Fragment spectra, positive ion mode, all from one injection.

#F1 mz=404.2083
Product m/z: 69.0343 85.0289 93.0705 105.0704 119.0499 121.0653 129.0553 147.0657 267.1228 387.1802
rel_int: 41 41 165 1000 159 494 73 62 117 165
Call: Likely formula C22H26O6 ([M+NH4]+, ion C22H30NO6+). (p = 0.95). Retention time: 556 s.
Annotated peaks: 387.1802 C22H27O6+ (NH3 lost); 267.1228 C14H19O5+; 147.0657 C6H11O4+; 129.0553 C6H9O3+; 121.0653 C8H9O+; 119.0499 C8H7O+; 105.0704 C8H9+; 93.0705 C7H9+; 85.0289 C4H5O2+; 69.0343 C4H5O+
Chance of each structure for C22H26O6 [M+NH4]+: Cc1ccc(C2OC3COC(c4ccc(C)cc4)OC3C(C(O)CO)O2)cc1 (0.47); Cc1ccc(C2OCC(C(O)C(O)C3COC(c4ccc(C)cc4)O3)O2)cc1 (0.09); Cc1ccccc1C1OC2COC(c3ccccc3C)OC2C(C(O)CO)O1 (0.04); Cc1ccc(C2OCC(C3OC(c4ccc(C)cc4)OC3C(O)CO)O2)cc1 (0.03); not listed (0.37)

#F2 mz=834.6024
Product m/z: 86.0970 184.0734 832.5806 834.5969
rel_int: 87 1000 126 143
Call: Likely formula C48H84NO8P ([M+H]+, ion C48H85NO8P+). Likely class: Glycerophospholipids. (p = 0.93). Retention time: 1310 s.
Annotated peaks: 834.5969 C48H85NO8P+ precursor; 184.0734 C5H15NO4P+; 86.0970 C5H12N+

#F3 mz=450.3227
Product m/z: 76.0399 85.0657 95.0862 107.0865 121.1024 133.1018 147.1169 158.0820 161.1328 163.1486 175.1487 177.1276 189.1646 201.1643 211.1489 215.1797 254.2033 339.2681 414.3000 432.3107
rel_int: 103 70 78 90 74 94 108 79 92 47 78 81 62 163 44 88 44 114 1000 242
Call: [M+H]+ of C26H43NO5. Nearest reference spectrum Glycoursodeoxycholic acid, CC(CCC(=O)NCC(=O)O)C1CCC2C3C(O)CC4CC(O)CCC4(C)C3CCC12C; the fit is partial, so an isomer is as likely. Ambiguous: glycodeoxycholic acid (CC(CCC(=O)NCC(=O)O)C1CCC2C3CCC4CC(O)CCC4(C)C3CC(O)C12C) fits too. Belongs to Lipids and lipid-like molecules / Steroids and steroid derivatives. Retention time: 557 s.
Annotated peaks: 432.3107 C26H42NO4+ (H2O lost); 414.3000 C26H40NO3+ (2 H2O lost); 339.2681 C24H35O+; 215.1797 C16H23+; 211.1489 C16H19+; 201.1643 C15H21+; 189.1646 C14H21+; 177.1276 C12H17O+; 175.1487 C13H19+; 163.1486 C12H19+; 161.1328 C12H17+; 158.0820 C7H12NO3+; 147.1169 C11H15+; 133.1018 C10H13+; 121.1024 C9H13+; 107.0865 C8H11+; 95.0862 C7H11+; 85.0657 C5H9O+; 76.0399 C2H6NO2+

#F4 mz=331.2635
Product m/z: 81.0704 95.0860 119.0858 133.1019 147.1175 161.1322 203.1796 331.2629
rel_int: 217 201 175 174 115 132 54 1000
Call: The ion is C22H35O2+. Likely class: Fatty Acyls. (p = 1.00). Retention time: 913 s.
Annotated peaks: 331.2629 C22H35O2+ precursor; 203.1796 C15H23+; 161.1322 C12H17+; 147.1175 C11H15+; 133.1019 C10H13+; 119.0858 C9H11+; 95.0860 C7H11+; 81.0704 C6H9+

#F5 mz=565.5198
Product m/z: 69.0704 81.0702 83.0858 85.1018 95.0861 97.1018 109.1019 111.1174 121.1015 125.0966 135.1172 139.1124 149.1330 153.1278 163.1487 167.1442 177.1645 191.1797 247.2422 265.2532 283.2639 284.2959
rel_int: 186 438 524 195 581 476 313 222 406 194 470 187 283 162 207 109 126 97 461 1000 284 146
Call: The ion is C36H69O4+. (p = 1.00). Retention time: 971 s.
Annotated peaks: 283.2639 C18H35O2+; 265.2532 C18H33O+; 247.2422 C18H31+; 191.1797 C14H23+; 177.1645 C13H21+; 167.1442 C11H19O+; 163.1487 C12H19+; 153.1278 C10H17O+; 149.1330 C11H17+; 139.1124 C9H15O+; 135.1172 C10H15+; 125.0966 C8H13O+; 121.1015 C9H13+; 111.1174 C8H15+; 109.1019 C8H13+; 97.1018 C7H13+; 95.0861 C7H11+; 85.1018 C6H13+; 83.0858 C6H11+; 81.0702 C6H9+; 69.0704 C5H9+

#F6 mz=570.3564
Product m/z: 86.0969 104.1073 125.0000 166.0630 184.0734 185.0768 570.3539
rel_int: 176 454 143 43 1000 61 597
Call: Level 3: LPC 22:5 | C30H52NO7P | [M+H]+. Retention time: 701 s.
Annotated peaks: 570.3539 C30H53NO7P+ precursor; 184.0734 C5H15NO4P+; 166.0630 C5H13NO3P+; 125.0000 C2H6O4P+; 104.1073 C5H14NO+; 86.0969 C5H12N+

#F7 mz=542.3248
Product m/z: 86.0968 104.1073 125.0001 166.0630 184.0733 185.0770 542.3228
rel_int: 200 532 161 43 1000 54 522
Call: [M+H]+ of LPC 20:5, C28H48NO7P (rule-based lipid annotation). Retention time: 648 s.
Annotated peaks: 542.3228 C28H49NO7P+ precursor; 184.0733 C5H15NO4P+; 166.0630 C5H13NO3P+; 125.0001 C2H6O4P+; 104.1073 C5H14NO+; 86.0968 C5H12N+

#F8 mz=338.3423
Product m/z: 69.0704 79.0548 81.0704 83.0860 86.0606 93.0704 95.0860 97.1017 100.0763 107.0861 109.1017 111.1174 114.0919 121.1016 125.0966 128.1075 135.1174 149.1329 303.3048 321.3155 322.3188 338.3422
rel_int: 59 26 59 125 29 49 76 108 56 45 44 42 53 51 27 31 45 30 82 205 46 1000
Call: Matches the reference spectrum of FA 22:1 amide: C22H43NO, ion [M+H]+. The chain is known only by its carbons and double bonds. Compound class: fatty acid amide. Retention time: 1064 s.
Annotated peaks: 338.3422 C22H44NO+ precursor; 321.3155 C22H41O+ (NH3 lost); 303.3048 C22H39+ (H2O + NH3 lost); 149.1329 C11H17+; 135.1174 C10H15+; 128.1075 C7H14NO+; 125.0966 C8H13O+; 121.1016 C9H13+; 114.0919 C6H12NO+; 111.1174 C8H15+; 109.1017 C8H13+; 107.0861 C8H11+; 100.0763 C5H10NO+; 97.1017 C7H13+; 95.0860 C7H11+; 93.0704 C7H9+; 86.0606 C4H8NO+; 83.0860 C6H11+; 81.0704 C6H9+

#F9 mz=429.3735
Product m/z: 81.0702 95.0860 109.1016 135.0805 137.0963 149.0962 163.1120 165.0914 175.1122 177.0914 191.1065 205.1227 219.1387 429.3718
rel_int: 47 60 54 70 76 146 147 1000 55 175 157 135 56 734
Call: The ion is C29H49O2+. Likely class: Prenol lipids. (p = 0.98). Retention time: 1164 s.
Annotated peaks: 429.3718 C29H49O2+ precursor; 219.1387 C14H19O2+; 205.1227 C13H17O2+; 191.1065 C12H15O2+; 177.0914 C11H13O2+; 175.1122 C12H15O+; 165.0914 C10H13O2+; 163.1120 C11H15O+; 149.0962 C10H13O+; 137.0963 C9H13O+; 135.0805 C9H11O+; 109.1016 C8H13+; 95.0860 C7H11+; 81.0702 C6H9+

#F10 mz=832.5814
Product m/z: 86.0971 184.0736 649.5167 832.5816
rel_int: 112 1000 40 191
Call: Likely formula C48H82NO8P ([M+H]+, ion C48H83NO8P+). Likely class: Glycerophospholipids. (p = 0.98). Retention time: 1308 s.
Annotated peaks: 832.5816 C48H83NO8P+ precursor; 649.5167 C36H74O7P+; 184.0736 C5H15NO4P+; 86.0971 C5H12N+

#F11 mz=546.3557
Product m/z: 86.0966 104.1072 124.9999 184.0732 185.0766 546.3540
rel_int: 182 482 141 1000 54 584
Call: lysophosphatidylcholine; LPC 20:3; C28H52NO7P; [M+H]+. Retention time: 708 s.
Annotated peaks: 546.3540 C28H53NO7P+ precursor; 184.0732 C5H15NO4P+; 124.9999 C2H6O4P+; 104.1072 C5H14NO+; 86.0966 C5H12N+

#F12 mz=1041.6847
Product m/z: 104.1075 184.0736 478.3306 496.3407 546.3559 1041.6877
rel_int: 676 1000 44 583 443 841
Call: No annotation. Retention time: 711 s.

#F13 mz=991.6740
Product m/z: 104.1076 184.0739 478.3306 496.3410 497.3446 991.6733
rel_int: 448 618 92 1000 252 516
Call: The ion is C48H101N2O14P2+. Likely class: Glycerophospholipids. (p = 0.98). Retention time: 706 s.
Annotated peaks: 991.6733 C48H101N2O14P2+ precursor; 496.3410 C24H51NO7P+; 478.3306 C24H49NO6P+; 184.0739 C5H15NO4P+; 104.1076 C5H14NO+

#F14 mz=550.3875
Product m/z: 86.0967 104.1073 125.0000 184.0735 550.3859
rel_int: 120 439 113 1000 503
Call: Level 3: LPC 20:1 | C28H56NO7P | [M+H]+. The chain is known only by its carbons and double bonds. Retention time: 797 s.
Annotated peaks: 550.3859 C28H57NO7P+ precursor; 184.0735 C5H15NO4P+; 125.0000 C2H6O4P+; 104.1073 C5H14NO+; 86.0967 C5H12N+

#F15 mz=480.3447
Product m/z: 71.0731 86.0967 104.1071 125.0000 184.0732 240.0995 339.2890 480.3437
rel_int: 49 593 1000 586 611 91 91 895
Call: The ion is C24H51NO6P+. Likely class: Glycerophospholipids. (p = 1.00). Retention time: 729 s.
Annotated peaks: 480.3437 C24H51NO6P+ precursor; 339.2890 C21H39O3+; 240.0995 C8H19NO5P+; 184.0732 C5H15NO4P+; 125.0000 C2H6O4P+; 104.1071 C5H14NO+; 86.0967 C5H12N+

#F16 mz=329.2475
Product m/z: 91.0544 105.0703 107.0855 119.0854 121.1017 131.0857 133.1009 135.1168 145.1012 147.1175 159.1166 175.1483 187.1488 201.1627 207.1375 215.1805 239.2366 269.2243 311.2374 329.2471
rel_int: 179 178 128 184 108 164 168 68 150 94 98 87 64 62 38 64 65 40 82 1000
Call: The ion is C22H33O2+. (p = 1.00). Retention time: 886 s.
Annotated peaks: 329.2471 C22H33O2+ precursor; 311.2374 C22H31O+ (H2O lost); 215.1805 C16H23+; 187.1488 C14H19+; 175.1483 C13H19+; 159.1166 C12H15+; 147.1175 C11H15+; 145.1012 C11H13+; 135.1168 C10H15+; 133.1009 C10H13+; 131.0857 C10H11+; 121.1017 C9H13+; 119.0854 C9H11+; 107.0855 C8H11+; 105.0703 C8H9+; 91.0544 C7H7+

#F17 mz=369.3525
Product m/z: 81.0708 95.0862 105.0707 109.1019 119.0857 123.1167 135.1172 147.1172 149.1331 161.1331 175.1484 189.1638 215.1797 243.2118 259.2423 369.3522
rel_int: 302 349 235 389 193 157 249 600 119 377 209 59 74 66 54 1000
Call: The ion is C27H45+. Likely class: Steroids and steroid derivatives. (p = 1.00). Retention time: 1214 s.
Annotated peaks: 369.3522 C27H45+ precursor; 259.2423 C19H31+; 243.2118 C18H27+; 215.1797 C16H23+; 189.1638 C14H21+; 175.1484 C13H19+; 161.1331 C12H17+; 149.1331 C11H17+; 147.1172 C11H15+; 135.1172 C10H15+; 123.1167 C9H15+; 119.0857 C9H11+; 109.1019 C8H13+; 105.0707 C8H9+; 95.0862 C7H11+; 81.0708 C6H9+

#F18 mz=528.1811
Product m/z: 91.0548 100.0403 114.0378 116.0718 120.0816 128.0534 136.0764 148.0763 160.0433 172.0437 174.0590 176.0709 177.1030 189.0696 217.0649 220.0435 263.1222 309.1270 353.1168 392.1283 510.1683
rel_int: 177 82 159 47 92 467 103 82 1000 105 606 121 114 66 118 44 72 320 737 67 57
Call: Likely formula C26H29N3O7S ([M+H]+, ion C26H30N3O7S+). Likely class: Peptidomimetics. (p = 0.94). Retention time: 454 s.
Annotated peaks: 392.1283 C18H22N3O5S+; 263.1222 C14H19N2OS+; 220.0435 C11H10NO2S+; 177.1030 C10H13N2O+; 176.0709 C10H10NO2+; 174.0590 C7H12NO2S+; 172.0437 C7H10NO2S+; 160.0433 C6H10NO2S+; 148.0763 C9H10NO+; 136.0764 C8H10NO+; 128.0534 C6H10NS+; 120.0816 C8H10N+; 116.0718 C5H10NO2+; 114.0378 C5H8NS+; 100.0403 C4H6NO2+; 91.0548 C7H7+
Chance of each structure for C26H29N3O7S [M+H]+: CC1(C)SC(C(NC(=O)Cc2ccccc2)C(=O)O)N(C(=O)CNC(=O)Cc2ccccc2)C1C(=O)O (0.19); not listed (0.81)

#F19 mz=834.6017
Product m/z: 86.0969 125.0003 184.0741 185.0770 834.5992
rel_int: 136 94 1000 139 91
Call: Fragments are those of a phosphatidylcholine. Mass fits PC 40:6, C48H84NO8P, as [M+H]+. Retention time: 1165 s.
Annotated peaks: 834.5992 C48H85NO8P+ precursor; 184.0741 C5H15NO4P+; 125.0003 C2H6O4P+; 86.0969 C5H12N+

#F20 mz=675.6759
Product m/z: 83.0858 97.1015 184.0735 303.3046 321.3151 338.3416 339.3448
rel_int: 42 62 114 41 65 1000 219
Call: The ion is C44H87N2O2+. Likely class: Fatty Acyls. (p = 0.99). Retention time: 1063 s.
Annotated peaks: 338.3416 C22H44NO+; 321.3151 C22H41O+; 303.3046 C22H39+; 97.1015 C7H13+; 83.0858 C6H11+

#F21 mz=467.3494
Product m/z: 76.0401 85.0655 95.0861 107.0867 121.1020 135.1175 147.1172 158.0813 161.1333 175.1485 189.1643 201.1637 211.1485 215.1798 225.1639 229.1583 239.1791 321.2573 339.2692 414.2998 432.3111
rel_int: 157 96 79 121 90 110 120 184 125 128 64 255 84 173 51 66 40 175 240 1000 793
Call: [M+NH4]+ of C26H43NO5: Glycoursodeoxycholic acid, CC(CCC(=O)NCC(=O)O)C1CCC2C3C(O)CC4CC(O)CCC4(C)C3CCC12C, or an isomer much like it. Likely class: Steroids and steroid derivatives. (p = 0.96). Retention time: 557 s.
Annotated peaks: 432.3111 C26H42NO4+ (H2O + NH3 lost); 414.2998 C26H40NO3+ (2 H2O + NH3 lost); 339.2692 C24H35O+; 321.2573 C24H33+; 239.1791 C18H23+; 225.1639 C17H21+; 215.1798 C16H23+; 211.1485 C16H19+; 201.1637 C15H21+; 189.1643 C14H21+; 175.1485 C13H19+; 161.1333 C12H17+; 158.0813 C7H12NO3+; 147.1172 C11H15+; 135.1175 C10H15+; 121.1020 C9H13+; 107.0867 C8H11+; 95.0861 C7H11+; 85.0655 C5H9O+; 76.0401 C2H6NO2+
Chance of each structure for C26H43NO5 [M+NH4]+: Glycoursodeoxycholic acid, CC(CCC(=O)NCC(=O)O)C1CCC2C3C(O)CC4CC(O)CCC4(C)C3CCC12C (0.30); glycodeoxycholic acid, CC(CCC(=O)NCC(=O)O)C1CCC2C3CCC4CC(O)CCC4(C)C3CC(O)C12C (0.12); Glycohyodeoxycholic acid, CC(CCC(=O)NCC(=O)O)C1CCC2C3CC(O)C4CC(O)CCC4(C)C3CCC12C (0.06); not listed (0.52)

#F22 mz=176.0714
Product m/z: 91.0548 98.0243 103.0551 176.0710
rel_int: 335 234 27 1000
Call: Likely formula C10H9NO2 ([M+H]+, ion C10H10NO2+). (p = 1.00). Retention time: 408 s.
Annotated peaks: 176.0710 C10H10NO2+ precursor; 103.0551 C8H7+ (C2H3NO2 lost); 98.0243 C4H4NO2+ (C6H6 lost); 91.0548 C7H7+ (C3H3NO2 lost)
Chance of each structure for C10H9NO2 [M+H]+: 2-benzyl-1,3-oxazol-4-ol, Oc1coc(Cc2ccccc2)n1 (0.14); 5-benzyl-1,2-oxazol-3-one, O=c1cc(Cc2ccccc2)o[nH]1 (0.06); not listed (0.80)

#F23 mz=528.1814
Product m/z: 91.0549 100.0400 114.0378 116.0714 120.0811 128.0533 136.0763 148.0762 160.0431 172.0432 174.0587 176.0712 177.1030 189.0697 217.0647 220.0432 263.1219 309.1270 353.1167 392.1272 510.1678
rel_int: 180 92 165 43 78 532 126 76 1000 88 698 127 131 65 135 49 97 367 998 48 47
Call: Likely formula C26H29N3O7S ([M+H]+, ion C26H30N3O7S+). Likely class: Peptidomimetics. (p = 0.94). Retention time: 426 s.
Annotated peaks: 353.1167 C16H21N2O5S+; 263.1219 C14H19N2OS+; 220.0432 C11H10NO2S+; 177.1030 C10H13N2O+; 176.0712 C10H10NO2+; 174.0587 C7H12NO2S+; 172.0432 C7H10NO2S+; 160.0431 C6H10NO2S+; 148.0762 C9H10NO+; 136.0763 C8H10NO+; 128.0533 C6H10NS+; 120.0811 C8H10N+; 116.0714 C5H10NO2+; 114.0378 C5H8NS+; 100.0400 C4H6NO2+; 91.0549 C7H7+
Chance of each structure for C26H29N3O7S [M+H]+: CC1(C)SC(C(NC(=O)Cc2ccccc2)C(=O)O)N(C(=O)CNC(=O)Cc2ccccc2)C1C(=O)O (0.19); not listed (0.81)

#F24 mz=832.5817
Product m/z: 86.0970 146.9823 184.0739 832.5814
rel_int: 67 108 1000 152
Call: Likely formula C48H82NO8P ([M+H]+, ion C48H83NO8P+). Likely class: Glycerophospholipids. (p = 0.98). Retention time: 1365 s.
Annotated peaks: 832.5814 C48H83NO8P+ precursor; 184.0739 C5H15NO4P+; 86.0970 C5H12N+

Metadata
Acquired on: impact II
Sample: run type: blank
Project: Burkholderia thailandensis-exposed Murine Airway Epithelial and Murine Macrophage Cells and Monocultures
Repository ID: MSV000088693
